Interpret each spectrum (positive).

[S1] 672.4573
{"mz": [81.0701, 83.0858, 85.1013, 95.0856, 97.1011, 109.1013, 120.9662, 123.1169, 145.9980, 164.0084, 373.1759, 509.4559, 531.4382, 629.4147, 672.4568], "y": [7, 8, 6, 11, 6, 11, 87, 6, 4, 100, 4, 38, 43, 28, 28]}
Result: Lipid PE 29:0 (C34H68NO8P, [M+Na]+); chains and positions are not fixed. Observed at 5.4 min.
Fragment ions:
- 672.4568 precursor
- 629.4147 C32H63NaO8P+ loss of C2H5N
- 531.4382 C32H60NaO4+
- 373.1759 C16H31NaO6P+
- 164.0084 C2H8NNaO4P+
- 145.9980 C2H6NNaO3P+
- 123.1169 C9H15+
- 109.1013 C8H13+
- 97.1011 C7H13+
- 95.0856 C7H11+
- 85.1013 C6H13+
- 83.0858 C6H11+
- 81.0701 C6H9+

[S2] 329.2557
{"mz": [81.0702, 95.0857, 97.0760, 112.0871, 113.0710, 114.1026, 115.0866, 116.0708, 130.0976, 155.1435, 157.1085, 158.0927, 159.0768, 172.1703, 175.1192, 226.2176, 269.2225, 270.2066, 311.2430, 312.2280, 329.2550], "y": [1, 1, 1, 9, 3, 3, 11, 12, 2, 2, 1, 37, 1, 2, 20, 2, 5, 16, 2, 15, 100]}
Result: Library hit: C10:0 N-Acyl Arginine; C16H32N4O3; [M+H]+; CCCCCCCCCC(=O)NC(CCCN=C(N)N)C(=O)O. Observed at 3.6 min.
Fragment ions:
- 329.2550 precursor
- 312.2280 C16H30N3O3+ loss of NH3
- 270.2066 C15H28NO3+ from *CCCC(NC(=O)CCCCCCCCC)C(=O)O
- 269.2225 C15H29N2O2+ loss of CH4N2O
- 226.2176 C14H28NO+
- 175.1192 C6H15N4O2+ from *NC(CCCN=C(N)N)C(=O)O
- 172.1703 C10H22NO+ from *NC(=O)CCCCCCCCC
- 158.0927 C6H12N3O2+ from *C(CCCN=C(N)N)C(=O)O
- 157.1085 C6H13N4O+
- 155.1435 C10H19O+ from *C(=O)CCCCCCCCC
- 130.0976 C5H12N3O+
- 116.0708 C5H10NO2+
- 115.0866 C5H11N2O+
- 114.1026 C5H12N3+
- 113.0710 C5H9N2O+
- 112.0871 C5H10N3+
- 97.0760 C5H9N2+
- 95.0857 C7H11+
- 81.0702 C6H9+

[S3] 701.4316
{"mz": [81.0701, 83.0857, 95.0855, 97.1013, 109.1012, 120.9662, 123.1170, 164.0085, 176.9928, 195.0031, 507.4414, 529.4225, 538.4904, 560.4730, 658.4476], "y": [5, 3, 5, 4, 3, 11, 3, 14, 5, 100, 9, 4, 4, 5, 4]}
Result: No confident match or formula. Observed at 5.4 min.

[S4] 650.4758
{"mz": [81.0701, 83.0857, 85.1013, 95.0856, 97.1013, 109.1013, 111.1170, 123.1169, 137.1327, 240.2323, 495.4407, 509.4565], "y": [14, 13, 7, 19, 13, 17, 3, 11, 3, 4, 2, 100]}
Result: [M+H]+ of PE 29:0, C34H68NO8P (rule-based lipid annotation). Observed at 5.6 min.
Fragment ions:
- 509.4565 C32H61O4+
- 123.1169 C9H15+
- 109.1013 C8H13+
- 97.1013 C7H13+
- 95.0856 C7H11+
- 85.1013 C6H13+
- 83.0857 C6H11+
- 81.0701 C6H9+

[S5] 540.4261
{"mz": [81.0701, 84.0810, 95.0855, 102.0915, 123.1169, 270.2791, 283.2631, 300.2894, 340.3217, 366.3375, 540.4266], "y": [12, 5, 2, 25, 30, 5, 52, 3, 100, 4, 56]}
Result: Ion formula C31H58NO6+; adduct and structure open. Observed at 5.5 min.
Fragment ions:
- 540.4266 precursor
- 340.3217 C21H42NO2+
- 283.2631 C18H35O2+
- 270.2791 C17H36NO+
- 123.1169 C9H15+
- 102.0915 C5H12NO+
- 84.0810 C5H10N+
- 81.0701 C6H9+

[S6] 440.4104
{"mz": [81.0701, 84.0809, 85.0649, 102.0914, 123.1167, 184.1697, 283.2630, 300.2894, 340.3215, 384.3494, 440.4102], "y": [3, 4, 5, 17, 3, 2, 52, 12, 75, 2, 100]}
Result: Ion C27H54NO3+, likely [M+H]+ of C27H53NO3; structure open. Likely class: Fatty Acyls. Observed at 5.4 min.
Fragment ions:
- 440.4102 precursor
- 340.3215 C21H42NO2+
- 300.2894 C18H38NO2+
- 283.2630 C18H35O2+
- 123.1167 C9H15+
- 102.0914 C5H12NO+
- 85.0649 C5H9O+
- 84.0809 C5H10N+
Structure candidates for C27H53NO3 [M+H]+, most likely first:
- CCCCCCCCCCCCCCCC(=O)OCCN1C(C)(C)CC(O)CC1(C)C (in silico) (20%)
- none of these (80%)

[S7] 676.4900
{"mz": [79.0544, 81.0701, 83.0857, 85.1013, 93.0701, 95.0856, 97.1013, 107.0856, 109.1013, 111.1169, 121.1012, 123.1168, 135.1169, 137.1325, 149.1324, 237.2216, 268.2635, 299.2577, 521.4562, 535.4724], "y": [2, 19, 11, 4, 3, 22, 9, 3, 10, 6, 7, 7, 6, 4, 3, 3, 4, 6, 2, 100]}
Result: Fragments are those of a phosphatidylethanolamine. Mass fits PE 31:1, C36H70NO8P, as [M+H]+. Observed at 5.5 min.
Fragment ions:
- 535.4724 C34H63O4+
- 299.2577 C18H35O3+
- 268.2635 C17H34NO+
- 137.1325 C10H17+
- 135.1169 C10H15+
- 123.1168 C9H15+
- 121.1012 C9H13+
- 111.1169 C8H15+
- 109.1013 C8H13+
- 97.1013 C7H13+
- 95.0856 C7H11+
- 83.0857 C6H11+
- 81.0701 C6H9+

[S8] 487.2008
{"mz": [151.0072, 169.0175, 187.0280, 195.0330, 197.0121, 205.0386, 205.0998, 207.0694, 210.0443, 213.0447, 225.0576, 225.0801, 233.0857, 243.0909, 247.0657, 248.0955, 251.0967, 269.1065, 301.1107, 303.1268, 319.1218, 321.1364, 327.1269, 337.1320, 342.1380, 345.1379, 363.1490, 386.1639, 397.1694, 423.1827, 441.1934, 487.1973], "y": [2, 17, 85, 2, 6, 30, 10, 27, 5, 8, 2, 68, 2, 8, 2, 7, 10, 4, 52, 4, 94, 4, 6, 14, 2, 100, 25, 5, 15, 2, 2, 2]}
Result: Not annotated. Observed at 4.3 min.

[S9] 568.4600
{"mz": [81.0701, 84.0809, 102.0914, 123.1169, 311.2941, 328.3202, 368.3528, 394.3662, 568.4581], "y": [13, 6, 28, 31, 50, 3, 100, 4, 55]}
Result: Ion C33H62NO6+, likely [M+H]+ of C33H61NO6; structure open. Observed at 5.8 min.
Fragment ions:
- 568.4581 precursor
- 368.3528 C23H46NO2+
- 311.2941 C20H39O2+
- 123.1169 C9H15+
- 102.0914 C5H12NO+
- 84.0809 C5H10N+
- 81.0701 C6H9+
Structure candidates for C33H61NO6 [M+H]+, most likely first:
- CCCCCCCCCCCCCCCCCC(=O)OCCN1C(C)(C)CC(OC(=O)CCC(=O)O)CC1(C)C (in silico) (22%)
- none of these (78%)

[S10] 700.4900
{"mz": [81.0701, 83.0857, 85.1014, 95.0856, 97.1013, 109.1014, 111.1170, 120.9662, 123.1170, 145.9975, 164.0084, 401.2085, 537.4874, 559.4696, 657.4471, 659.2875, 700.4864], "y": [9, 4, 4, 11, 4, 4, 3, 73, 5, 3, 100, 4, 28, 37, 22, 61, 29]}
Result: Ion C36H72NNaO8P+, likely [M+Na]+ of C36H72NO8P; structure open. Observed at 5.6 min.
Fragment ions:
- 700.4864 precursor
- 657.4471 C34H67NaO8P+ loss of C2H5N
- 559.4696 C34H64NaO4+
- 164.0084 C2H8NNaO4P+
- 123.1170 C9H15+
- 109.1014 C8H13+
- 95.0856 C7H11+
- 83.0857 C6H11+
- 81.0701 C6H9+

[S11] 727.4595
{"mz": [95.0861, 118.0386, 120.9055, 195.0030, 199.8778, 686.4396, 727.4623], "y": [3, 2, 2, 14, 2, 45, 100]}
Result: Not annotated. Observed at 5.4 min.

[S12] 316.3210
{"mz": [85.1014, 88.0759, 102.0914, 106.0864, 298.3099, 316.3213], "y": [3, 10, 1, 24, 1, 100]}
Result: Ion formula C19H42NO2+; adduct and structure open. Observed at 4.9 min.
Fragment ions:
- 316.3213 precursor
- 298.3099 C19H40NO+ loss of H2O
- 85.1014 C6H13+

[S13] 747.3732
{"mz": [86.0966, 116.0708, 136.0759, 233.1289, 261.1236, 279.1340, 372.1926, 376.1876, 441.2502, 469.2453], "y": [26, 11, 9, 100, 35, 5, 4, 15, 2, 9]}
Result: Ion C39H51N6O9+, likely [M+H]+ of C39H50N6O9; structure open. Observed at 3.3 min.
Fragment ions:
- 376.1876 C19H26N3O5+
- 372.1926 C20H26N3O4+
- 279.1340 C14H19N2O4+
- 261.1236 C14H17N2O3+
- 233.1289 C13H17N2O2+
- 136.0759 C8H10NO+
- 116.0708 C5H10NO2+
- 86.0966 C5H12N+
Structure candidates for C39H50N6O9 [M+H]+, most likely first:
- CC(C)CC(NC(=O)C(Cc1ccccc1)NC(=O)C1CCC(=O)N1)C(=O)N1CCCC1C(=O)NC(Cc1ccc(O)cc1)C(=O)N1CCCC1C(=O)O (in silico) (18%)
- none of these (82%)

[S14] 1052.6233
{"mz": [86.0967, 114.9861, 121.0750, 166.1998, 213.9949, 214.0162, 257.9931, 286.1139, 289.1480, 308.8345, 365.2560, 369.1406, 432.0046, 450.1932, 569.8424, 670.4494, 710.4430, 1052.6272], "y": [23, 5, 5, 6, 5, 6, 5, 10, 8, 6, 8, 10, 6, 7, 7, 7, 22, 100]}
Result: No confident match or formula. Observed at 5.6 min.

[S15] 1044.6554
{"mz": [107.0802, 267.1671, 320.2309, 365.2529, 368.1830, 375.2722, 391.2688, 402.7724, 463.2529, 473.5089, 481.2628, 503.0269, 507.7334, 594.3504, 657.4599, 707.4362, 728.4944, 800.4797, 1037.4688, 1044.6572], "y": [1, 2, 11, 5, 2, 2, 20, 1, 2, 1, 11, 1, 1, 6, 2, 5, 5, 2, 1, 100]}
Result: Level 3: C52H91N7O13 | [M+Na]+ | Surfactin B or isomer | CC(C)CCCCCCCCC1CC(=O)NC(CCC(=O)O)C(=O)NC(CC(C)C)C(=O)NC(CC(C)C)C(=O)NC(C(C)C)C(=O)NC(CC(=O)O)C(=O)NC(CC(C)C)C(=O)NC(CC(C)C)C(=O)O1 Chain, branch and double-bond positions are not determined. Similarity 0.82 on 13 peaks. Observed at 5.8 min.
Fragment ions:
- 1044.6572 precursor
- 320.2309 C16H31N3NaO2+
- 267.1671 C9H23N4O5+

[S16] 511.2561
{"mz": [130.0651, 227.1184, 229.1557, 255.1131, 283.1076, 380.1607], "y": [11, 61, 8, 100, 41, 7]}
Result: Ion C27H35N4O6+, likely [M+H]+ of C27H34N4O6; structure open. Observed at 3.4 min.
Fragment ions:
- 380.1607 C21H22N3O4+
- 283.1076 C16H15N2O3+
- 255.1131 C15H15N2O2+
- 229.1557 C11H21N2O3+
- 227.1184 C14H15N2O+
- 130.0651 C9H8N+

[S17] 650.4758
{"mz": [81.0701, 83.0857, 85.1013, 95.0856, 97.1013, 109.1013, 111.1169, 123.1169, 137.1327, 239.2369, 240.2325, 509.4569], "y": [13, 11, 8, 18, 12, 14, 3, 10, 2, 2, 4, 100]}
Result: Fragments are those of a phosphatidylethanolamine. Mass fits PE 29:0, C34H68NO8P, as [M+H]+. Observed at 5.2 min.
Fragment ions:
- 509.4569 C32H61O4+
- 123.1169 C9H15+
- 109.1013 C8H13+
- 97.1013 C7H13+
- 95.0856 C7H11+
- 85.1013 C6H13+
- 83.0857 C6H11+
- 81.0701 C6H9+

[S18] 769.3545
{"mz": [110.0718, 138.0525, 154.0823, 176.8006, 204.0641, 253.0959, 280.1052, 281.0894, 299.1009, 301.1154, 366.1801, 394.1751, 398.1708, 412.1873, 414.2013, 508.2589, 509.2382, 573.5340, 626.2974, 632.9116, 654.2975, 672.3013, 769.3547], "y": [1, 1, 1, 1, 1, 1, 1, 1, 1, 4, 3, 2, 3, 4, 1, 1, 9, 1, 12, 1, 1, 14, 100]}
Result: Ion C39H50N6NaO9+, likely [M+Na]+ of C39H50N6O9; structure open. Likely class: Polypeptides. Observed at 3.3 min.
Fragment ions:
- 769.3547 precursor
- 398.1708 C21H24N3O5+
- 366.1801 C19H25N3NaO3+
- 204.0641 C9H11NNaO3+
- 138.0525 C5H9NNaO2+
- 110.0718 C5H8N3+

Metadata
Organism: Bacillus subtilis
Mass spectrometer: Q Exactive
Sample: medium: LB
Title: Bacilus subtilis fungus interaction II
Accession: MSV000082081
